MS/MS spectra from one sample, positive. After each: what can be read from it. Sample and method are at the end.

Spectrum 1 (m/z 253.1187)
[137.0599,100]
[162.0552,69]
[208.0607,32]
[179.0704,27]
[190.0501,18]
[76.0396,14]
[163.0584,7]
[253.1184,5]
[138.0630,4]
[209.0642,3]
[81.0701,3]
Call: Composition C12H17N2O4+; not identified further. Confidence 0.99. RT = 1.9 min.
Peak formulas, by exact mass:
m/z 253.1184 C12H17N2O4+ precursor
m/z 208.0607 C10H10NO4+
m/z 190.0501 C10H8NO3+
m/z 179.0704 C10H11O3+
m/z 162.0552 C9H8NO2+
m/z 137.0599 C8H9O2+
m/z 76.0396 C2H6NO2+

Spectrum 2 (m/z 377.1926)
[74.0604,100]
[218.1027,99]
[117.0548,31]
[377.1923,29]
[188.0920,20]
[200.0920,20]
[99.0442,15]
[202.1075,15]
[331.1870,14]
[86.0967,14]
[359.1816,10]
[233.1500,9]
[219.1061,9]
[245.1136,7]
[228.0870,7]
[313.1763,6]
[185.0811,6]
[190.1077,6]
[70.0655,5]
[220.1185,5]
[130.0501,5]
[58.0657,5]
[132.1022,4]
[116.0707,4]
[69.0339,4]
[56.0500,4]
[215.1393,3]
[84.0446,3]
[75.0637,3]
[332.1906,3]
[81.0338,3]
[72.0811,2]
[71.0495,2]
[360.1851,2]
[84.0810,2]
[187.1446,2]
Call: Ion C16H29N2O8+, likely [M+H]+ of C16H28N2O8; structure open. Confidence 0.80. RT = 2.0 min.
Peak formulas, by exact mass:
m/z 377.1923 C16H29N2O8+ precursor
m/z 359.1816 C16H27N2O7+
m/z 331.1870 C15H27N2O6+
m/z 313.1763 C15H25N2O5+
m/z 245.1136 C10H17N2O5+
m/z 233.1500 C10H21N2O4+
m/z 228.0870 C10H14NO5+
m/z 220.1185 C9H18NO5+
m/z 218.1027 C9H16NO5+
m/z 202.1075 C9H16NO4+
m/z 200.0920 C9H14NO4+
m/z 190.1077 C8H16NO4+
m/z 188.0920 C8H14NO4+
m/z 185.0811 C9H13O4+
m/z 132.1022 C6H14NO2+
m/z 130.0501 C5H8NO3+
m/z 117.0548 C5H9O3+
m/z 116.0707 C5H10NO2+
m/z 99.0442 C5H7O2+
m/z 86.0967 C5H12N+
m/z 74.0604 C3H8NO+
m/z 70.0655 C4H8N+
m/z 69.0339 C4H5O+
m/z 58.0657 C3H8N+

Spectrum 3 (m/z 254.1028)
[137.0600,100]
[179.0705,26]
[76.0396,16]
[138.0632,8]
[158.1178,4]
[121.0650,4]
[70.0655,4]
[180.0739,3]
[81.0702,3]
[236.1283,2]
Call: Ion C12H16NO5+, likely [M+H]+ of C12H15NO5; structure open. Class: Carboxylic acids and derivatives. Confidence 0.95. RT = 2.0 min.
Peak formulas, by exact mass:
m/z 179.0705 C10H11O3+
m/z 137.0600 C8H9O2+
m/z 121.0650 C8H9O+
m/z 76.0396 C2H6NO2+
Possible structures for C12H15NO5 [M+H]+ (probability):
2-[3-(4-hydroxy-3-methoxyphenyl)propanoylamino]acetic acid, COc1cc(CCC(=O)NCC(=O)O)ccc1O (in silico) 0.15
other 0.85

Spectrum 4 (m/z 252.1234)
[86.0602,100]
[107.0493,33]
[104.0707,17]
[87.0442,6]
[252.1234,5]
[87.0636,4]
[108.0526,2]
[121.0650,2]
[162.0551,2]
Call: Ion C13H18NO4+, likely [M+H]+ of C13H17NO4; structure open. Class: Carboxylic acids and derivatives. Confidence 0.98. RT = 2.1 min.
Peak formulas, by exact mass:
m/z 252.1234 C13H18NO4+ precursor
m/z 107.0493 C7H7O+
m/z 104.0707 C4H10NO2+
m/z 87.0442 C4H7O2+
m/z 86.0602 C4H8NO+
Possible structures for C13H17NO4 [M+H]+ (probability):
O=C(O)CCCNC(=O)CCc1ccc(O)cc1 (in silico) 0.21
other 0.79

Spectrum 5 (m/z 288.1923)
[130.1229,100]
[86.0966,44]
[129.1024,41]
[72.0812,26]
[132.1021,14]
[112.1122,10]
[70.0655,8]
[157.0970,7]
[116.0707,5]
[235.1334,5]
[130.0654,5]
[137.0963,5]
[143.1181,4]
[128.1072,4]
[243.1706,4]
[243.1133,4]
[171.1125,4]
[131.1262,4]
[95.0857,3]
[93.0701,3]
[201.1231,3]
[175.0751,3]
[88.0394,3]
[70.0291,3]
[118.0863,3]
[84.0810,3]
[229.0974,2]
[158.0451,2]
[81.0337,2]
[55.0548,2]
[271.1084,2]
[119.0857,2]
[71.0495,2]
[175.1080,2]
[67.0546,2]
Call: Ion C13H26N3O4+, likely [M+H]+ of C13H25N3O4; structure open. Confidence 0.93. RT = 2.1 min.
Peak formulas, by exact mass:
m/z 157.0970 C7H13N2O2+
m/z 143.1181 C7H15N2O+
m/z 137.0963 C9H13O+
m/z 132.1021 C6H14NO2+
m/z 130.1229 C7H16NO+
m/z 130.0654 C9H8N+
m/z 129.1024 C6H13N2O+
m/z 128.1072 C7H14NO+
m/z 116.0707 C5H10NO2+
m/z 112.1122 C7H14N+
m/z 86.0966 C5H12N+
m/z 72.0812 C4H10N+
m/z 70.0655 C4H8N+

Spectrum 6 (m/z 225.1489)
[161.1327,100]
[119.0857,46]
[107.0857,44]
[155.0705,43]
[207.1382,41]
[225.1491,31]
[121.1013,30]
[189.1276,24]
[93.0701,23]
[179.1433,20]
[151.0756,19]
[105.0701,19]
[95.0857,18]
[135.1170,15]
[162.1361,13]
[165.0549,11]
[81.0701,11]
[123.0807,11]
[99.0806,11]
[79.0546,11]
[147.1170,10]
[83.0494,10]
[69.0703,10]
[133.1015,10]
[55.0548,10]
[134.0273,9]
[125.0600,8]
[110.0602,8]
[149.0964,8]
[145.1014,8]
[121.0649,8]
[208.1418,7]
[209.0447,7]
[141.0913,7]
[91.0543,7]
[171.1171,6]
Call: Composition C13H21O3+; not identified further. Confidence 1.00. RT = 2.0 min.
Peak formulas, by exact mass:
m/z 225.1491 C13H21O3+ precursor
m/z 207.1382 C13H19O2+
m/z 189.1276 C13H17O+
m/z 179.1433 C12H19O+
m/z 171.1171 C13H15+
m/z 161.1327 C12H17+
m/z 155.0705 C8H11O3+
m/z 151.0756 C9H11O2+
m/z 149.0964 C10H13O+
m/z 147.1170 C11H15+
m/z 145.1014 C11H13+
m/z 141.0913 C8H13O2+
m/z 125.0600 C7H9O2+
m/z 123.0807 C8H11O+
m/z 121.0649 C8H9O+
m/z 119.0857 C9H11+
m/z 107.0857 C8H11+
m/z 105.0701 C8H9+
m/z 99.0806 C6H11O+
m/z 95.0857 C7H11+
m/z 93.0701 C7H9+
m/z 91.0543 C7H7+
m/z 83.0494 C5H7O+
m/z 81.0701 C6H9+
m/z 79.0546 C6H7+
m/z 69.0703 C5H9+
m/z 55.0548 C4H7+

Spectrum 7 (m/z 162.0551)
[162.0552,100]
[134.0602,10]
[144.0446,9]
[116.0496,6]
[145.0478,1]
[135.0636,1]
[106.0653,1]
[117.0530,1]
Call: Composition C9H8NO2+; not identified further. Class: Quinolines and derivatives. Confidence 1.00. RT = 1.9 min.
Peak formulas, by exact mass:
m/z 162.0552 C9H8NO2+ precursor
m/z 144.0446 C9H6NO+
m/z 134.0602 C8H8NO+
m/z 116.0496 C8H6N+
m/z 106.0653 C7H8N+

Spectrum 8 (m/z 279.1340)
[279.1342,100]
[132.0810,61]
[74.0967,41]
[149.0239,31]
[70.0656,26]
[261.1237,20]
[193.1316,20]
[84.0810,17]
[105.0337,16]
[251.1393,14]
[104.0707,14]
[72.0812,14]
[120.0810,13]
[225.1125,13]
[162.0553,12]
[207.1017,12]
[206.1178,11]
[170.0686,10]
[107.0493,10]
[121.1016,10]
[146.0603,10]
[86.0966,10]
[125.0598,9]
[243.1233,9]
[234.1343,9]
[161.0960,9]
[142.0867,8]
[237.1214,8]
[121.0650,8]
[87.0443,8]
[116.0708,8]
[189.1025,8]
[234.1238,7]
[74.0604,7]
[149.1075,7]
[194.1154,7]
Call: Best ion formula, uncertain: C14H19N2O4+. Confidence 0.53. RT = 1.8 min.
Peak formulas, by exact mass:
m/z 279.1342 C14H19N2O4+ precursor
m/z 261.1237 C14H17N2O3+
m/z 251.1393 C13H19N2O3+
m/z 225.1125 C12H17O4+
m/z 207.1017 C12H15O3+
m/z 206.1178 C12H16NO2+
m/z 189.1025 C11H13N2O+
m/z 170.0686 C7H10N2O3+•
m/z 162.0553 C9H8NO2+
m/z 161.0960 C11H13O+
m/z 149.1075 C9H13N2+
m/z 149.0239 C8H5O3+
m/z 146.0603 C9H8NO+
m/z 142.0867 C7H12NO2+
m/z 132.0810 C9H10N+
m/z 125.0598 C7H9O2+
m/z 121.0650 C8H9O+
m/z 120.0810 C8H10N+
m/z 116.0708 C5H10NO2+
m/z 107.0493 C7H7O+
m/z 105.0337 C7H5O+
m/z 104.0707 C4H10NO2+
m/z 87.0443 C4H7O2+
m/z 86.0966 C5H12N+
m/z 84.0810 C5H10N+
m/z 74.0967 C4H12N+
m/z 74.0604 C3H8NO+
m/z 72.0812 C4H10N+
m/z 70.0656 C4H8N+
Possible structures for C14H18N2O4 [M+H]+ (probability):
COCC(=O)N(c1c(C)cccc1C)N1CCOC1=O 0.14
other 0.86

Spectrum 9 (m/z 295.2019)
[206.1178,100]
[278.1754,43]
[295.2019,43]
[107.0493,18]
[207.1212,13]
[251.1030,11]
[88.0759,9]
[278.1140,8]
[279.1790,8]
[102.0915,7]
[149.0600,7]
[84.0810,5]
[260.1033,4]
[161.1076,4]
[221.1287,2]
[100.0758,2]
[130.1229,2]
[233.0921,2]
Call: Composition C16H27N2O3+; not identified further. Confidence 0.99. RT = 1.8 min.
Peak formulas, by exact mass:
m/z 295.2019 C16H27N2O3+ precursor
m/z 278.1754 C16H24NO3+
m/z 206.1178 C12H16NO2+
m/z 161.1076 C10H13N2+
m/z 149.0600 C9H9O2+
m/z 107.0493 C7H7O+
m/z 102.0915 C5H12NO+
m/z 88.0759 C4H10NO+
m/z 84.0810 C5H10N+

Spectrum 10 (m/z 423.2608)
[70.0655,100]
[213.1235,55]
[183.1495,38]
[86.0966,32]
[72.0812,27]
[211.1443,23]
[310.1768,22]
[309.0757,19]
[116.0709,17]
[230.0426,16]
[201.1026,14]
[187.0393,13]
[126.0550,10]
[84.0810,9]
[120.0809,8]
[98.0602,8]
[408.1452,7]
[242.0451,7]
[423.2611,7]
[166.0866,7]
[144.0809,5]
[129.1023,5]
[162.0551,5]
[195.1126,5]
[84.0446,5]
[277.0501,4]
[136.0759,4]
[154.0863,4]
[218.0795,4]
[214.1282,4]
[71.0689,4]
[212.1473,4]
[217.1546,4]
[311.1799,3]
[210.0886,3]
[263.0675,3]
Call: Ion C21H35N4O5+, likely [M+H]+ of C21H34N4O5; structure open. Class: Polypeptides. Confidence 0.95. RT = 1.9 min.
Peak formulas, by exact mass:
m/z 423.2611 C21H35N4O5+ precursor
m/z 310.1768 C15H24N3O4+
m/z 213.1235 C10H17N2O3+
m/z 211.1443 C11H19N2O2+
m/z 201.1026 C12H13N2O+
m/z 195.1126 C10H15N2O2+
m/z 187.0393 C11H7O3+
m/z 183.1495 C10H19N2O+
m/z 166.0866 C9H12NO2+
m/z 162.0551 C9H8NO2+
m/z 144.0809 C10H10N+
m/z 136.0759 C8H10NO+
m/z 129.1023 C6H13N2O+
m/z 126.0550 C6H8NO2+
m/z 120.0809 C8H10N+
m/z 116.0709 C5H10NO2+
m/z 98.0602 C5H8NO+
m/z 86.0966 C5H12N+
m/z 84.0810 C5H10N+
m/z 84.0446 C4H6NO+
m/z 72.0812 C4H10N+
m/z 70.0655 C4H8N+
Possible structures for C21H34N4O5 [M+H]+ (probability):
CC(C)CC(N)C(=O)N1CCCC1C(=O)N1CCCC1C(=O)N1CCCC1C(=O)O (in silico) 0.12
CCC(C)C(N)C(=O)N1CCCC1C(=O)N1CCCC1C(=O)N1CCCC1C(=O)O (in silico) 0.09
other 0.79

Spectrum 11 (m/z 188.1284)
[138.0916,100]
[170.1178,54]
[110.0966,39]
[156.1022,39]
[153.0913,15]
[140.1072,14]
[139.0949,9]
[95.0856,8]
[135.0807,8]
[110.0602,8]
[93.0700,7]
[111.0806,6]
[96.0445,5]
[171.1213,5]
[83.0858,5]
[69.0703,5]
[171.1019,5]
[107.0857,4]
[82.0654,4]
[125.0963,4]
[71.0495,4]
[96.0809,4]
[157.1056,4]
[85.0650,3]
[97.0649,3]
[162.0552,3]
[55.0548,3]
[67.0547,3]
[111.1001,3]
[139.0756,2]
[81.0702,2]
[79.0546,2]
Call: Ion C9H18NO3+, likely [M+H]+ of C9H17NO3; structure open. Confidence 0.98. RT = 2.2 min.
Peak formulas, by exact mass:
m/z 171.1019 C9H15O3+
m/z 170.1178 C9H16NO2+
m/z 156.1022 C8H14NO2+
m/z 153.0913 C9H13O2+
m/z 140.1072 C8H14NO+
m/z 138.0916 C8H12NO+
m/z 135.0807 C9H11O+
m/z 111.0806 C7H11O+
m/z 110.0966 C7H12N+
m/z 110.0602 C6H8NO+
m/z 107.0857 C8H11+
m/z 96.0445 C5H6NO+
m/z 95.0856 C7H11+
m/z 93.0700 C7H9+
m/z 83.0858 C6H11+
m/z 69.0703 C5H9+

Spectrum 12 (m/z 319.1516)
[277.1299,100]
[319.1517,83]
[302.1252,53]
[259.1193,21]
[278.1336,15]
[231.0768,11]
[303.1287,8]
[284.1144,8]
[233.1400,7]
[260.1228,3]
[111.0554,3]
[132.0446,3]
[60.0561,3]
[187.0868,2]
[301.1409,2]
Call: Best ion formula, uncertain: C14H19N6O3+. Confidence 0.77. RT = 1.9 min.
Peak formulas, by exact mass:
m/z 319.1517 C14H19N6O3+ precursor
m/z 302.1252 C14H16N5O3+
m/z 284.1144 C14H14N5O2+
m/z 277.1299 C13H17N4O3+
m/z 259.1193 C13H15N4O2+
m/z 233.1400 C12H17N4O+
m/z 231.0768 C12H11N2O3+

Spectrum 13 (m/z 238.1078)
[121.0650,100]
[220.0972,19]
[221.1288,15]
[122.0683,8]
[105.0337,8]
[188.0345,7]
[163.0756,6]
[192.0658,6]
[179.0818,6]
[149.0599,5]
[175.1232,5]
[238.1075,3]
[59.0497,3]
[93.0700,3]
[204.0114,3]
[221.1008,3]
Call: Composition C12H16NO4+; not identified further. Class: Phenols. Confidence 1.00. RT = 2.1 min.
Peak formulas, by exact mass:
m/z 238.1075 C12H16NO4+ precursor
m/z 220.0972 C12H14NO3+
m/z 192.0658 C10H10NO3+
m/z 163.0756 C10H11O2+
m/z 149.0599 C9H9O2+
m/z 121.0650 C8H9O+
m/z 105.0337 C7H5O+

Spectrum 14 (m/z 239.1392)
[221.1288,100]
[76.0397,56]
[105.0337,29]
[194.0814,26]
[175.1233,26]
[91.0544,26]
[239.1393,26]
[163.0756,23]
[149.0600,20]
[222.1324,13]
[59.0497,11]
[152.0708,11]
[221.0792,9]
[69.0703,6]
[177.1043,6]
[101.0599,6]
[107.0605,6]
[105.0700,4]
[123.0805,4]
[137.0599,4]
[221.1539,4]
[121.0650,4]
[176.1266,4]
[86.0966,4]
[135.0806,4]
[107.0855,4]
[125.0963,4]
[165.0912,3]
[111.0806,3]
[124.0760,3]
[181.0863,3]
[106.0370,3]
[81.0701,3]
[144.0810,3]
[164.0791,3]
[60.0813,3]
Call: Composition C12H19N2O3+; not identified further. Confidence 0.91. RT = 2.1 min.
Peak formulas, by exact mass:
m/z 239.1393 C12H19N2O3+ precursor
m/z 221.1288 C12H17N2O2+
m/z 194.0814 C10H12NO3+
m/z 175.1233 C11H15N2+
m/z 163.0756 C10H11O2+
m/z 152.0708 C8H10NO2+
m/z 149.0600 C9H9O2+
m/z 137.0599 C8H9O2+
m/z 123.0805 C8H11O+
m/z 121.0650 C8H9O+
m/z 107.0605 C6H7N2+
m/z 105.0700 C8H9+
m/z 105.0337 C7H5O+
m/z 101.0599 C5H9O2+
m/z 91.0544 C7H7+
m/z 76.0397 C2H6NO2+
m/z 69.0703 C5H9+
m/z 59.0497 C3H7O+
Possible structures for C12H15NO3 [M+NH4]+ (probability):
Carbofuran, CNC(=O)Oc1cccc2c1OC(C)(C)C2 0.16
other 0.84

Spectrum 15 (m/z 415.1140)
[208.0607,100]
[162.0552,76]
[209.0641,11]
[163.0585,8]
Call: Composition C20H19N2O8+; not identified further. Confidence 0.98. RT = 1.8 min.
Peak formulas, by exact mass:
m/z 208.0607 C10H10NO4+
m/z 162.0552 C9H8NO2+

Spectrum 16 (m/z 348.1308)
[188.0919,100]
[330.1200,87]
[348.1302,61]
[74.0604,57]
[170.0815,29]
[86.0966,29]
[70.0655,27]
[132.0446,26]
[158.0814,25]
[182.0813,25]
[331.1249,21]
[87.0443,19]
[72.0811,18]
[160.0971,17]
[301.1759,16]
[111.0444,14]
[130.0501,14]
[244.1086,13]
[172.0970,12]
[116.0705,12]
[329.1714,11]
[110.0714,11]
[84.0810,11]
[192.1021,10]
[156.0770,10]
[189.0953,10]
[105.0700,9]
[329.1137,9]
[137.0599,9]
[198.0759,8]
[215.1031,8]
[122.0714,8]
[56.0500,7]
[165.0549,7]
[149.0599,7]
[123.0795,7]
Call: Best ion formula, uncertain: C15H18N5O5+. This ion alone may not settle the call. Confidence 0.67. RT = 2.1 min.
Peak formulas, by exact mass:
m/z 348.1302 C15H18N5O5+ precursor
m/z 330.1200 C15H16N5O4+
m/z 244.1086 C13H14N3O2+
m/z 215.1031 C9H15N2O4+
m/z 198.0759 C9H12NO4+
m/z 192.1021 C11H14NO2+
m/z 188.0919 C8H14NO4+
m/z 182.0813 C9H12NO3+
m/z 172.0970 C8H14NO3+
m/z 170.0815 C8H12NO3+
m/z 165.0549 C9H9O3+
m/z 160.0971 C7H14NO3+
m/z 158.0814 C7H12NO3+
m/z 156.0770 C6H10N3O2+
m/z 149.0599 C9H9O2+
m/z 137.0599 C8H9O2+
m/z 132.0446 C8H6NO+
m/z 130.0501 C5H8NO3+
m/z 122.0714 C6H8N3+
m/z 116.0705 C5H10NO2+
m/z 111.0444 C6H7O2+
m/z 110.0714 C5H8N3+
m/z 105.0700 C8H9+
m/z 87.0443 C4H7O2+
m/z 86.0966 C5H12N+
m/z 84.0810 C5H10N+
m/z 74.0604 C3H8NO+
m/z 72.0811 C4H10N+
m/z 70.0655 C4H8N+
m/z 56.0500 C3H6N+

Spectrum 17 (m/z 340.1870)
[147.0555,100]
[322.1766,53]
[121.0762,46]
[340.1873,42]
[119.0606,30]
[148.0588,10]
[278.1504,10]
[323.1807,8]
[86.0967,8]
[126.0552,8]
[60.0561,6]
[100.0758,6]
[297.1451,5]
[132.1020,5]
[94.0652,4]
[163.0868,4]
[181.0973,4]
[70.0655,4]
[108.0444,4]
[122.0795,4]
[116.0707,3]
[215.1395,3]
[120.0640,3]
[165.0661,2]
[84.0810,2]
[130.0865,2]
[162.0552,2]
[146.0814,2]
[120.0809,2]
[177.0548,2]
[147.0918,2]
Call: Ion C16H26N3O5+, likely [M+H]+ of C16H25N3O5; structure open. Class: Carboxylic acids and derivatives. Confidence 0.85. RT = 1.7 min.
Peak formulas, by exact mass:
m/z 340.1873 C16H26N3O5+ precursor
m/z 322.1766 C16H24N3O4+
m/z 297.1451 C14H21N2O5+
m/z 278.1504 C14H20N3O3+
m/z 181.0973 C9H13N2O2+
m/z 163.0868 C9H11N2O+
m/z 147.0555 C8H7N2O+
m/z 132.1020 C6H14NO2+
m/z 126.0552 C6H8NO2+
m/z 121.0762 C7H9N2+
m/z 119.0606 C7H7N2+
m/z 100.0758 C5H10NO+
m/z 94.0652 C6H8N+
m/z 86.0967 C5H12N+

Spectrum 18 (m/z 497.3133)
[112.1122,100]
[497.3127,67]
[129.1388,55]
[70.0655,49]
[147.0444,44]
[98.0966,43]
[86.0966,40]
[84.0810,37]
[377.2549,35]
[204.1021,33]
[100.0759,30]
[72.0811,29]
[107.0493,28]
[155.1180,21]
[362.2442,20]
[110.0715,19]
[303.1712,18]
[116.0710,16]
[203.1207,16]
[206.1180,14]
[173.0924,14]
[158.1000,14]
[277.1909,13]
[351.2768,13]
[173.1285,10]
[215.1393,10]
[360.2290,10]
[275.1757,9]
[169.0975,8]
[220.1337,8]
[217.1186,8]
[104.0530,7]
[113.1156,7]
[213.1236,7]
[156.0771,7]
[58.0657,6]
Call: Ion C28H41N4O4+, likely [M+H]+ of C28H40N4O4; structure open. Confidence 0.90. RT = 2.1 min.
Peak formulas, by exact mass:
m/z 497.3127 C28H41N4O4+ precursor
m/z 377.2549 C20H33N4O3+
m/z 362.2442 C20H32N3O3+
m/z 360.2290 C20H30N3O3+
m/z 351.2768 C19H35N4O2+
m/z 303.1712 C17H23N2O3+
m/z 277.1909 C16H25N2O2+
m/z 275.1757 C16H23N2O2+
m/z 220.1337 C13H18NO2+
m/z 217.1186 C9H17N2O4+
m/z 215.1393 C10H19N2O3+
m/z 213.1236 C10H17N2O3+
m/z 206.1180 C12H16NO2+
m/z 204.1021 C12H14NO2+
m/z 173.1285 C8H17N2O2+
m/z 173.0924 C7H13N2O3+
m/z 169.0975 C8H13N2O2+
m/z 156.0771 C6H10N3O2+
m/z 155.1180 C8H15N2O+
m/z 147.0444 C9H7O2+
m/z 129.1388 C7H17N2+
m/z 116.0710 C5H10NO2+
m/z 112.1122 C7H14N+
m/z 110.0715 C5H8N3+
m/z 107.0493 C7H7O+
m/z 100.0759 C5H10NO+
m/z 98.0966 C6H12N+
m/z 86.0966 C5H12N+
m/z 84.0810 C5H10N+
m/z 72.0811 C4H10N+
m/z 70.0655 C4H8N+
m/z 58.0657 C3H8N+
Possible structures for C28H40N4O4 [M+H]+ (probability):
O=C1CC(c2ccc(O)cc2)NCCCNCCCCN(C(=O)CCc2ccc(O)cc2)CCCN1 (in silico) 0.20
other 0.80

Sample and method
Sample origin: Mus musculus
Instrument: Q Exactive
Study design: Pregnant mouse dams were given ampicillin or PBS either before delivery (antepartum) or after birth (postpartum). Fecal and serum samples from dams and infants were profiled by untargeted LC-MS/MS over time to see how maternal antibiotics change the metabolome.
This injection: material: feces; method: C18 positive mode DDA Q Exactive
Project: Maternal Infant Mouse Antibiotics
Repository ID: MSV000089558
